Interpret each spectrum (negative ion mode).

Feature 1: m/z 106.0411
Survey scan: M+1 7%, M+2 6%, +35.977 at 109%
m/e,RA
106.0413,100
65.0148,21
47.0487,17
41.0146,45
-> Likely formula C5H5N3 ([M-H]-, ion C5H4N3-). RT 828 s. CE 77.
Assigned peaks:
  65.0148 C3HN2- (loss of C2H3N)
  106.0413 C5H4N3- precursor

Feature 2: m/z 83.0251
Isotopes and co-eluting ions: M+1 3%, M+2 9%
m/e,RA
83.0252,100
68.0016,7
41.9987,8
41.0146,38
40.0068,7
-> Likely formula C3H4N2O ([M-H]-, ion C3H3N2O-). RT 827 s. CE 77.
Assigned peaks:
  41.9987 CNO- (loss of C2H3N)
  68.0016 C2N2O-•
  83.0252 C3H3N2O- precursor
Chance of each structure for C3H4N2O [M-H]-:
  N-cyanoacetamide, CC(=O)NC#N (0.43)
  not listed (0.57)

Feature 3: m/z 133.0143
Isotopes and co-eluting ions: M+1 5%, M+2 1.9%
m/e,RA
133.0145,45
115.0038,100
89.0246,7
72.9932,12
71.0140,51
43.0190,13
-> Putatively Malic acid (C4H6O5, [M-H]-): O=C(O)CC(O)C(=O)O. RT 828 s. CE 77.
Assigned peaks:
  43.0190 C2H3O- (loss of C2H2O4)
  71.0140 C3H3O2- (loss of CH2O3)
  72.9932 C2HO3- (loss of C2H4O2)
  89.0246 C3H5O3- (loss of CO2)
  115.0038 C4H3O4- (loss of H2O)
  133.0145 C4H5O5- precursor

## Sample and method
Species: Escherichia coli
Mass spectrometer: Thermo Orbitrap Exploris 240
Sample: dose: 4x MIC; time: 0 h; strain: clinical isolate; material: bacterial cell pellet
Data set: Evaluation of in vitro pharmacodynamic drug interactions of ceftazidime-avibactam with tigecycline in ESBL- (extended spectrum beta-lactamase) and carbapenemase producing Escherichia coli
